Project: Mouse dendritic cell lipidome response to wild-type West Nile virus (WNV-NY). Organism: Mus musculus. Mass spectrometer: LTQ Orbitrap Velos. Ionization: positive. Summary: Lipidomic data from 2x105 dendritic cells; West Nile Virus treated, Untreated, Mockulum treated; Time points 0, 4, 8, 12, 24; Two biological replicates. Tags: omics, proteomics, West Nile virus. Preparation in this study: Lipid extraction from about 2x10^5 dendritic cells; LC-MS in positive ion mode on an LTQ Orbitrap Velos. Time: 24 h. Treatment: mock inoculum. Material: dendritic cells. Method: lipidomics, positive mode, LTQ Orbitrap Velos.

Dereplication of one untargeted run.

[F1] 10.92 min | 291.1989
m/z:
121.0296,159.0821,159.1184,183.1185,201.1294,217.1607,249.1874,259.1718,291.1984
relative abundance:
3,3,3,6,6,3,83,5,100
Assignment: Ion formula C18H27O3+; adduct and structure open.
Peak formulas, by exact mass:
  291.1984 = precursor
  259.1718 = C17H23O2+ (CH4O lost)
  249.1874 = C16H25O2+ (C2H2O lost)
  201.1294 = C14H17O+ (C4H10O2 lost)

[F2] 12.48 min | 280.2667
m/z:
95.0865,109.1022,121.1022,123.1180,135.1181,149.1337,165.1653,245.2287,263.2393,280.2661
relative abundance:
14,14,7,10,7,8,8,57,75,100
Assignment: Ion formula C18H34NO+; adduct and structure open.
Peak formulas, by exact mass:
  280.2661 = precursor
  263.2393 = C18H31O+ (NH3 lost)
  245.2287 = C18H29+ (H2O + NH3 lost)
  165.1653 = C12H21+
  149.1337 = C11H17+
  135.1181 = C10H15+
  123.1180 = C9H15+
  121.1022 = C9H13+
  109.1022 = C8H13+
  95.0865 = C7H11+

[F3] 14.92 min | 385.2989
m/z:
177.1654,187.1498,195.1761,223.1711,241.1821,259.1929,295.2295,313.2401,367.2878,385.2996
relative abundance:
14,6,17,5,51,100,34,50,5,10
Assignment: Tentative composition C22H41O5+.
Peak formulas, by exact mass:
  385.2996 = precursor
  367.2878 = C22H39O4+ (H2O lost)
  313.2401 = C18H33O4+ (C4H8O lost)
  295.2295 = C18H31O3+ (C4H10O2 lost)
  259.1929 = C14H27O4+
  241.1821 = C14H25O3+
  223.1711 = C14H23O2+
  195.1761 = C13H23O+
  187.1498 = C14H19+
  177.1654 = C13H21+
Possible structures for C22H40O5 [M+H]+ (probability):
  O=C1CCCCCCCCCCCCC(=O)OCCCCOCCCCO1 (in silico) 13%
  other 87%

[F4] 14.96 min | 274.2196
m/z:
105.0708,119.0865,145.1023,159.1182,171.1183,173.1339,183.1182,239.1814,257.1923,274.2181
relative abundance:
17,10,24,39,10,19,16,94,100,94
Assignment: Ion formula C18H28NO+; adduct and structure open.
Peak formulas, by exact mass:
  274.2181 = precursor
  257.1923 = C18H25O+ (NH3 lost)
  239.1814 = C18H23+ (H2O + NH3 lost)
  173.1339 = C13H17+
  171.1183 = C13H15+
  159.1182 = C12H15+
  145.1023 = C11H13+
  119.0865 = C9H11+
  105.0708 = C8H9+

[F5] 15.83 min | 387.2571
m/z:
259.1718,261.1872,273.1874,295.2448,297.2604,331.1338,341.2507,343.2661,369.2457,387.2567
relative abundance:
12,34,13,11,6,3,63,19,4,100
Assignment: Ion formula C24H35O4+; adduct and structure open.
Peak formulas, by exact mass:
  387.2567 = precursor
  369.2457 = C24H33O3+ (H2O lost)
  343.2661 = C23H35O2+ (CO2 lost)
  341.2507 = C23H33O2+ (CH2O2 lost)
  297.2604 = C22H33+ (C2H2O4 lost)
  295.2448 = C22H31+ (C2H4O4 lost)
  273.1874 = C18H25O2+
  261.1872 = C17H25O2+
  259.1718 = C17H23O2+

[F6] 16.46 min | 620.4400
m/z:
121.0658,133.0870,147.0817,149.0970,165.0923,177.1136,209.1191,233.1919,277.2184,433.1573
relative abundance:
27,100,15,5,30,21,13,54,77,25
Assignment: Ion C32H62NO10+, likely [M+NH4]+ of C32H58O10; structure open.
Peak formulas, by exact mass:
  277.2184 = C18H29O2+
  233.1919 = C16H25O+
  209.1191 = C12H17O3+
  177.1136 = C8H17O4+
  165.0923 = C10H13O2+
  149.0970 = C10H13O+
  147.0817 = C10H11O+
  133.0870 = C6H13O3+
  121.0658 = C8H9O+
Possible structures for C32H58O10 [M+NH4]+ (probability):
  Igepal CA, CC(C)(C)CC(C)(C)c1ccc(OCCOCCOCCOCCOCCOCCOCCOCCOCCO)cc1 44%
  CCCCCCCCc1ccc(OCCOCCOCCOCCOCCOCCOCCOCCOCCO)cc1 14%
  other 42%

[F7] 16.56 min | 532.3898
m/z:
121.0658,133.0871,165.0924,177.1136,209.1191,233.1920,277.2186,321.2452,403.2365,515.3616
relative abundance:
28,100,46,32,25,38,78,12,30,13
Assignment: Ion C28H54NO8+, likely [M+NH4]+ of C28H50O8; structure open.
Peak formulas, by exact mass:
  515.3616 = C28H51O8+ (NH3 lost)
  403.2365 = C20H35O8+
  277.2186 = C18H29O2+
  233.1920 = C16H25O+
  209.1191 = C12H17O3+
  165.0924 = C10H13O2+
  121.0658 = C8H9O+
Possible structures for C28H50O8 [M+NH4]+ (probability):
  CC(C)(C)CC(C)(C)c1ccc(OCCOCCOCCOCCOCCOCCOCCO)cc1 51%
  other 49%

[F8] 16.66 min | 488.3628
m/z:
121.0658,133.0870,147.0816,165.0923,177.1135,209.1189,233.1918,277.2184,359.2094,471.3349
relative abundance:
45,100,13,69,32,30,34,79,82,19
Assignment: Ion formula C26H50NO7+; adduct and structure open. Likely class: Benzene and substituted derivatives.
Peak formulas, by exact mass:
  471.3349 = C26H47O7+ (NH3 lost)
  359.2094 = C18H31O7+
  233.1918 = C16H25O+
  209.1189 = C12H17O3+
  165.0923 = C10H13O2+
  147.0816 = C10H11O+
  121.0658 = C8H9O+

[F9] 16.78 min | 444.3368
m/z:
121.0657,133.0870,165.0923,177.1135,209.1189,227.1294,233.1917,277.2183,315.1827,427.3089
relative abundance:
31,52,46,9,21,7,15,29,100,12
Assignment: Ion C24H46NO6+, likely [M+NH4]+ of C24H42O6; structure open.
Peak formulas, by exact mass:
  427.3089 = C24H43O6+ (NH3 lost)
  315.1827 = C16H27O6+
  233.1917 = C16H25O+
  227.1294 = C12H19O4+
  209.1189 = C12H17O3+
  165.0923 = C10H13O2+
  121.0657 = C8H9O+
Possible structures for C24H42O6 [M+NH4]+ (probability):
  CC(C)(C)CC(C)(C)c1ccc(OCCOCCOCCOCCOCCO)cc1 53%
  CCCCCC(C)(C)c1ccc(OCCOCCOCCOCCOCCO)cc1 4%
  other 43%

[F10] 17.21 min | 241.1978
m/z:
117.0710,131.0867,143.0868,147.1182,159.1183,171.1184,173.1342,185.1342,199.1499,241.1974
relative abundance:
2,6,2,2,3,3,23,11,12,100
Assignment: Ion formula C18H25+; adduct and structure open.
Peak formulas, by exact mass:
  241.1974 = precursor
  199.1499 = C15H19+ (C3H6 lost)
  185.1342 = C14H17+ (C4H8 lost)
  173.1342 = C13H17+ (C5H8 lost)
  171.1184 = C13H15+ (C5H10 lost)
  159.1183 = C12H15+ (C6H10 lost)
  147.1182 = C11H15+ (C7H10 lost)
  143.0868 = C11H11+ (C7H14 lost)
  131.0867 = C10H11+
  117.0710 = C9H9+

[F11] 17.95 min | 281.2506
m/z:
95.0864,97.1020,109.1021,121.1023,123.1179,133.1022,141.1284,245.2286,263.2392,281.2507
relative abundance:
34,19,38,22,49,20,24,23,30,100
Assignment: Ion formula C18H33O2+; adduct and structure open.
Peak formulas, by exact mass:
  281.2507 = precursor
  263.2392 = C18H31O+ (H2O lost)
  245.2286 = C18H29+ (2 H2O lost)
  141.1284 = C9H17O+
  133.1022 = C10H13+
  123.1179 = C9H15+
  121.1023 = C9H13+
  109.1021 = C8H13+
  97.1020 = C7H13+
  95.0864 = C7H11+

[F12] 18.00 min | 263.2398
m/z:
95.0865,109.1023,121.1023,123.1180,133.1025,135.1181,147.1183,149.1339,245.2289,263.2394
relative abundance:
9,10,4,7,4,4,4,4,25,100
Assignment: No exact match. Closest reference: Lactobacillic acid, CCCCCCC1CC1CCCCCCCCCC(=O)O ([M+H-H2O]+ 279.2682), shifted by -16.0313 (-CH4). Ion formula C18H31O+. Treat the relationship as a lead only. Co-elutes with F11, which gives this ion as a fragment: possibly formed in the source.
Peak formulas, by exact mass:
  263.2394 = precursor
  245.2289 = C18H29+ (H2O lost)
  149.1339 = C11H17+
  147.1183 = C11H15+
  135.1181 = C10H15+
  133.1025 = C10H13+
  123.1180 = C9H15+
  121.1023 = C9H13+
  109.1023 = C8H13+
  95.0865 = C7H11+

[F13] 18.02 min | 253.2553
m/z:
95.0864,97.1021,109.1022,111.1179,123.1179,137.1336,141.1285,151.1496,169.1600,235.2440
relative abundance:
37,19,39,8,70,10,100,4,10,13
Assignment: Ion formula C17H33O+; adduct and structure open.
Peak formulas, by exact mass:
  235.2440 = C17H31+ (H2O lost)
  169.1600 = C11H21O+ (C6H12 lost)
  151.1496 = C11H19+
  141.1285 = C9H17O+
  137.1336 = C10H17+
  123.1179 = C9H15+
  111.1179 = C8H15+
  109.1022 = C8H13+
  97.1021 = C7H13+
  95.0864 = C7H11+

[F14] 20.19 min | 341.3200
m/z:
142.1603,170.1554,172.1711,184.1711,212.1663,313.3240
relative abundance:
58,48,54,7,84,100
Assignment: Ion C20H41N2O2+, likely [M+H]+ of C20H40N2O2; structure open.
Peak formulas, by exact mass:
  313.3240 = C19H41N2O+ (CO lost)
  212.1663 = C12H22NO2+
  184.1711 = C11H22NO+
  172.1711 = C10H22NO+
  170.1554 = C10H20NO+
  142.1603 = C9H20N+

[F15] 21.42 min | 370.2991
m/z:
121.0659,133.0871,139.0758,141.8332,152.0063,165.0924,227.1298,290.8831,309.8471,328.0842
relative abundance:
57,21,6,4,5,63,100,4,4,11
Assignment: Ion C21H40NO4+, likely [M+NH4]+ of C21H36O4; structure open. Likely class: Phenol ethers.
Peak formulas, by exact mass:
  227.1298 = C12H19O4+
  165.0924 = C10H13O2+
  139.0758 = C8H11O2+
  121.0659 = C8H9O+
Possible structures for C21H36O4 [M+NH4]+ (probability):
  CCCCCCC(C)(C)c1ccc(OCCOCCOCCO)cc1 29%
  other 71%

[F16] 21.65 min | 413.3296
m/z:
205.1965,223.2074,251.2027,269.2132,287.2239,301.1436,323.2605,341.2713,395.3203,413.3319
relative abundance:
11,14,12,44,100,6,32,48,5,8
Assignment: Tentative composition C24H45O5+.
Peak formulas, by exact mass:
  413.3319 = precursor
  395.3203 = C24H43O4+ (H2O lost)
  341.2713 = C20H37O4+ (C4H8O lost)
  323.2605 = C20H35O3+ (C4H10O2 lost)
  287.2239 = C16H31O4+
  269.2132 = C16H29O3+
  251.2027 = C16H27O2+
  223.2074 = C15H27O+
  205.1965 = C15H25+

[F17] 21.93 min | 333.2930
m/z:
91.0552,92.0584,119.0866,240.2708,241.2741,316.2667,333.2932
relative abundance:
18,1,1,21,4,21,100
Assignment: Ion formula C21H37N2O+; adduct and structure open.
Peak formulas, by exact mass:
  333.2932 = precursor
  316.2667 = C21H34NO+ (NH3 lost)
  240.2708 = C16H34N+ (C5H3NO lost)
  91.0552 = C7H7+

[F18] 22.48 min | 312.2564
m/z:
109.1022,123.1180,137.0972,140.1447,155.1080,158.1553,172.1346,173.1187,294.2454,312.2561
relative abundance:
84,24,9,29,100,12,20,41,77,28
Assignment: Ion C18H34NO3+, likely [M+H]+ of C18H33NO3; structure open.
Peak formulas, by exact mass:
  312.2561 = precursor
  294.2454 = C18H32NO2+ (H2O lost)
  173.1187 = C9H17O3+
  172.1346 = C9H18NO2+
  158.1553 = C9H20NO+
  155.1080 = C9H15O2+
  140.1447 = C9H18N+
  137.0972 = C9H13O+
  123.1180 = C9H15+
  109.1022 = C8H13+

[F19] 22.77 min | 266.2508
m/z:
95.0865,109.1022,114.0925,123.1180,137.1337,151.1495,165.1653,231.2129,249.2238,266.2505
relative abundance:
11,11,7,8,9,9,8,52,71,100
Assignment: Ion formula C17H32NO+; adduct and structure open.
Peak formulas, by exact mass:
  266.2505 = precursor
  249.2238 = C17H29O+ (NH3 lost)
  231.2129 = C17H27+ (H2O + NH3 lost)
  165.1653 = C12H21+
  151.1495 = C11H19+
  137.1337 = C10H17+
  123.1180 = C9H15+
  114.0925 = C6H12NO+
  109.1022 = C8H13+
  95.0865 = C7H11+

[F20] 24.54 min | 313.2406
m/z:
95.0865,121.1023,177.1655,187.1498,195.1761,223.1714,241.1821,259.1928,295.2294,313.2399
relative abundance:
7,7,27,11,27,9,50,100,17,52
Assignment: Tentative composition C18H33O4+.
Peak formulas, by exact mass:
  313.2399 = precursor
  295.2294 = C18H31O3+ (H2O lost)
  259.1928 = C14H27O4+ (C4H6 lost)
  241.1821 = C14H25O3+ (C4H8O lost)
  223.1714 = C14H23O2+ (C4H10O2 lost)
  195.1761 = C13H23O+
  177.1655 = C13H21+
  121.1023 = C9H13+
  95.0865 = C7H11+
Possible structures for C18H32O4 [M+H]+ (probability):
  1,6-dioxacycloicosane-7,20-dione, O=C1CCCCCCCCCCCCC(=O)OCCCCO1 23%
  other 77%

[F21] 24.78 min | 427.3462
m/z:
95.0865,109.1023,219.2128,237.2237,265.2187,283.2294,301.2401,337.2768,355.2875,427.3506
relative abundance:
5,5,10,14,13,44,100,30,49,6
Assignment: Ion C25H47O5+, likely [M+H]+ of C25H46O5; structure open.
Peak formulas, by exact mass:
  427.3506 = precursor
  355.2875 = C21H39O4+ (C4H8O lost)
  337.2768 = C21H37O3+ (C4H10O2 lost)
  301.2401 = C17H33O4+
  283.2294 = C17H31O3+
  265.2187 = C17H29O2+
  237.2237 = C16H29O+
  219.2128 = C16H27+
  109.1023 = C8H13+
  95.0865 = C7H11+

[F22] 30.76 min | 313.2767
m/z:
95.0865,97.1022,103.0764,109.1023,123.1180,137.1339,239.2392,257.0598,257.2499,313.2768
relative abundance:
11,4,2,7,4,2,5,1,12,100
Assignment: Ion formula C19H37O3+; adduct and structure open.
Peak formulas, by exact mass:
  313.2768 = precursor
  257.2499 = C16H33O2+ (C3H4O lost)
  239.2392 = C16H31O+ (C3H6O2 lost)
  137.1339 = C10H17+
  123.1180 = C9H15+
  109.1023 = C8H13+
  103.0764 = C5H11O2+
  97.1022 = C7H13+
  95.0865 = C7H11+

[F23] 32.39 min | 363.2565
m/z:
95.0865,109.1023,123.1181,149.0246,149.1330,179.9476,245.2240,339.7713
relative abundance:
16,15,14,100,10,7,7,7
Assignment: Ion C22H35O4+, likely [M+H]+ of C22H34O4; structure open. Likely class: Benzene and substituted derivatives.
Peak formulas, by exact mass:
  149.1330 = C11H17+
  149.0246 = C8H5O3+
  123.1181 = C9H15+
  109.1023 = C8H13+
  95.0865 = C7H11+
Possible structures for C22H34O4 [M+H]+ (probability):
  Diheptyl phthalate, CCCCCCCOC(=O)c1ccccc1C(=O)OCCCCCCC 9%
  2-tetradecoxycarbonylbenzoic acid, CCCCCCCCCCCCCCOC(=O)c1ccccc1C(=O)O 5%
  Diisoheptyl phthalate, CC(C)CCCCOC(=O)c1ccccc1C(=O)OCCCCC(C)C 4%
  other 82%

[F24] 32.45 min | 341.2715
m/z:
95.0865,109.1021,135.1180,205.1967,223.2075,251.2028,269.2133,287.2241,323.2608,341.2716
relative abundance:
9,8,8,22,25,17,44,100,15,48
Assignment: Precursor ion composition C20H37O4+; no structure assigned.
Peak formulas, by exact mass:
  341.2716 = precursor
  323.2608 = C20H35O3+ (H2O lost)
  287.2241 = C16H31O4+ (C4H6 lost)
  269.2133 = C16H29O3+ (C4H8O lost)
  251.2028 = C16H27O2+ (C4H10O2 lost)
  223.2075 = C15H27O+
  205.1967 = C15H25+
  135.1180 = C10H15+
  109.1021 = C8H13+
  95.0865 = C7H11+

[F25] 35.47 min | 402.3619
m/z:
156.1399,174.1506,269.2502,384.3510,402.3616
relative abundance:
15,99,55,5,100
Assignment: Ion C23H48NO4+, likely [M+H]+ of C23H47NO4; structure open.
Peak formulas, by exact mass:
  402.3616 = precursor
  384.3510 = C23H46NO3+ (H2O lost)
  269.2502 = C17H33O2+
  174.1506 = C9H20NO2+
  156.1399 = C9H18NO+

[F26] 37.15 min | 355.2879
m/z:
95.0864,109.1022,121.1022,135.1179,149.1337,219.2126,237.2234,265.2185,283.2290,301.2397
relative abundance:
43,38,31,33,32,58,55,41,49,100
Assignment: Ion formula C21H39O4+; adduct and structure open.
Peak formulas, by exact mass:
  301.2397 = C17H33O4+ (C4H6 lost)
  283.2290 = C17H31O3+ (C4H8O lost)
  265.2185 = C17H29O2+ (C4H10O2 lost)
  237.2234 = C16H29O+
  219.2126 = C16H27+
  149.1337 = C11H17+
  135.1179 = C10H15+
  121.1022 = C9H13+
  109.1022 = C8H13+
  95.0864 = C7H11+
Possible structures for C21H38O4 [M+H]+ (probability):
  1,6-dioxacyclotricosane-7,23-dione, O=C1CCCCCCCCCCCCCCCC(=O)OCCCCO1 13%
  other 87%

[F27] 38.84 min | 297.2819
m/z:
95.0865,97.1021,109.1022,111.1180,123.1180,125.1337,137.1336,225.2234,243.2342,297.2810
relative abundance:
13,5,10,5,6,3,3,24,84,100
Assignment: Tentative composition C19H37O2+.
Peak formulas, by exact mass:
  297.2810 = precursor
  243.2342 = C15H31O2+ (C4H6 lost)
  225.2234 = C15H29O+ (C4H8O lost)
  123.1180 = C9H15+
  111.1180 = C8H15+
  109.1022 = C8H13+
  97.1021 = C7H13+
  95.0865 = C7H11+
Possible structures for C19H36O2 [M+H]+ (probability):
  cyclobutyl pentadecanoate, CCCCCCCCCCCCCCC(=O)OC1CCC1 14%
  other 86%

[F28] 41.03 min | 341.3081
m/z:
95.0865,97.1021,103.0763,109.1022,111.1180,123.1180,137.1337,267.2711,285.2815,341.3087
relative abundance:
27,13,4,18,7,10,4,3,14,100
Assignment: Ion formula C21H41O3+; adduct and structure open.
Peak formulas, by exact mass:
  341.3087 = precursor
  285.2815 = C18H37O2+ (C3H4O lost)
  267.2711 = C18H35O+ (C3H6O2 lost)
  137.1337 = C10H17+
  123.1180 = C9H15+
  111.1180 = C8H15+
  109.1022 = C8H13+
  103.0763 = C5H11O2+
  97.1021 = C7H13+
  95.0865 = C7H11+

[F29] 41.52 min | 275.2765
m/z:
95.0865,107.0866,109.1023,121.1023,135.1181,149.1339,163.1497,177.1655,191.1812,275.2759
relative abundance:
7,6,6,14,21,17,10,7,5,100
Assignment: Ion formula C20H35+; adduct and structure open.
Peak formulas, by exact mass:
  275.2759 = precursor
  191.1812 = C14H23+ (C6H12 lost)
  177.1655 = C13H21+ (C7H14 lost)
  163.1497 = C12H19+
  149.1339 = C11H17+
  135.1181 = C10H15+
  121.1023 = C9H13+
  109.1023 = C8H13+
  107.0866 = C8H11+
  95.0865 = C7H11+

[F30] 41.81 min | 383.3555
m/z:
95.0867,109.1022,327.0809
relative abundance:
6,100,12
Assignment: Ion formula C24H47O3+; adduct and structure open.
Peak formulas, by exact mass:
  109.1022 = C8H13+
  95.0867 = C7H11+
Possible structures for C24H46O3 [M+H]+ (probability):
  CCCCCCCCCCCCCCCC(=O)OC(C)C1CCC(O)CC1 (in silico) 5%
  4-(oxolan-2-yl)butan-2-yl hexadecanoate, CCCCCCCCCCCCCCCC(=O)OC(C)CCC1CCCO1 5%
  2-octyl-2-(2-octyloxolan-2-yl)oxyoxolane, CCCCCCCCC1(OC2(CCCCCCCC)CCCO2)CCCO1 4%
  other 86%

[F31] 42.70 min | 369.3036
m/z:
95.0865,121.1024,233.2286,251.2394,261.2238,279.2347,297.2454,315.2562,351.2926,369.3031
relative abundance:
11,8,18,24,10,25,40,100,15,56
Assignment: Ion formula C22H41O4+; adduct and structure open.
Peak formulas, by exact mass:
  369.3031 = precursor
  351.2926 = C22H39O3+ (H2O lost)
  315.2562 = C18H35O4+ (C4H6 lost)
  297.2454 = C18H33O3+ (C4H8O lost)
  279.2347 = C18H31O2+ (C4H10O2 lost)
  251.2394 = C17H31O+
  233.2286 = C17H29+
  121.1024 = C9H13+
  95.0865 = C7H11+

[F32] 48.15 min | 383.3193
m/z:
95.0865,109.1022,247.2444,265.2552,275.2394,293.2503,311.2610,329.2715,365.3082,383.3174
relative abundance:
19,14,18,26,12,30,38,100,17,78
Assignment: Ion formula C23H43O4+; adduct and structure open.
Peak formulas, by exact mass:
  383.3174 = precursor
  365.3082 = C23H41O3+ (H2O lost)
  329.2715 = C19H37O4+ (C4H6 lost)
  311.2610 = C19H35O3+ (C4H8O lost)
  293.2503 = C19H33O2+ (C4H10O2 lost)
  265.2552 = C18H33O+
  247.2444 = C18H31+
  109.1022 = C8H13+
  95.0865 = C7H11+

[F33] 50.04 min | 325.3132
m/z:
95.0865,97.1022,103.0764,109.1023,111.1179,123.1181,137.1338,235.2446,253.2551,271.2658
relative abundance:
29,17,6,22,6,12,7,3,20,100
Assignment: Ion formula C21H41O2+; adduct and structure open.
Peak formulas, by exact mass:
  271.2658 = C17H35O2+ (C4H6 lost)
  253.2551 = C17H33O+ (C4H8O lost)
  137.1338 = C10H17+
  123.1181 = C9H15+
  111.1179 = C8H15+
  109.1023 = C8H13+
  103.0764 = C5H11O2+
  97.1022 = C7H13+
  95.0865 = C7H11+
Possible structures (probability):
  cyclobutyl heptadecanoate, CCCCCCCCCCCCCCCCC(=O)OC1CCC1 as [M+H]+ 18%
  CCCCCCCCCCCCCCCCC(=O)OC(C)C(C)O as [M+H-H2O]+ 3%
  other 79%

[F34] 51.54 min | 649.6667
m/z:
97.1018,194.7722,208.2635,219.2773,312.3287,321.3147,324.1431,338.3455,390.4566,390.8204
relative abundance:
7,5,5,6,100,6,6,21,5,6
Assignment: Ion formula C42H85N2O2+; adduct and structure open.
Peak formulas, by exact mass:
  338.3455 = C22H44NO+
  312.3287 = C20H42NO+
  97.1018 = C7H13+

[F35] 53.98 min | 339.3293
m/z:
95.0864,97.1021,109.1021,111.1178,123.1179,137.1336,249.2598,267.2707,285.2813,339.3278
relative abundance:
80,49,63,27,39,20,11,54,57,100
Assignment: Ion formula C22H43O2+; adduct and structure open.
Peak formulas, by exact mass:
  339.3278 = precursor
  285.2813 = C18H37O2+ (C4H6 lost)
  267.2707 = C18H35O+ (C4H8O lost)
  249.2598 = C18H33+ (C4H10O2 lost)
  137.1336 = C10H17+
  123.1179 = C9H15+
  111.1178 = C8H15+
  109.1021 = C8H13+
  97.1021 = C7H13+
  95.0864 = C7H11+

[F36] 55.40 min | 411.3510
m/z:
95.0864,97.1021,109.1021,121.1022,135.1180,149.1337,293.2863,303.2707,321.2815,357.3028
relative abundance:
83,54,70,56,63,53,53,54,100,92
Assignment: Tentative composition C25H47O4+.
Peak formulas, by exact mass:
  357.3028 = C21H41O4+ (C4H6 lost)
  321.2815 = C21H37O2+ (C4H10O2 lost)
  293.2863 = C20H37O+
  149.1337 = C11H17+
  135.1180 = C10H15+
  121.1022 = C9H13+
  109.1021 = C8H13+
  97.1021 = C7H13+
  95.0864 = C7H11+

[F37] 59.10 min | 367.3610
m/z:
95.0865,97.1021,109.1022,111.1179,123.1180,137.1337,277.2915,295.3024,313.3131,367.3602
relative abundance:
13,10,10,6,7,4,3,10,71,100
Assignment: Ion formula C24H47O2+; adduct and structure open.
Peak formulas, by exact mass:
  367.3602 = precursor
  313.3131 = C20H41O2+ (C4H6 lost)
  295.3024 = C20H39O+ (C4H8O lost)
  277.2915 = C20H37+ (C4H10O2 lost)
  137.1337 = C10H17+
  123.1180 = C9H15+
  111.1179 = C8H15+
  109.1022 = C8H13+
  97.1021 = C7H13+
  95.0865 = C7H11+

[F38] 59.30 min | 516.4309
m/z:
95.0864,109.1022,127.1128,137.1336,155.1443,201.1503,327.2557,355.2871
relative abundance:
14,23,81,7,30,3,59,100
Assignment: Ion C29H58NO6+, likely [M+NH4]+ of C29H54O6; structure open. Likely class: Glycerolipids.
Peak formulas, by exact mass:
  355.2871 = C21H39O4+
  327.2557 = C19H35O4+
  155.1443 = C10H19O+
  137.1336 = C10H17+
  127.1128 = C8H15O+
  109.1022 = C8H13+
  95.0864 = C7H11+
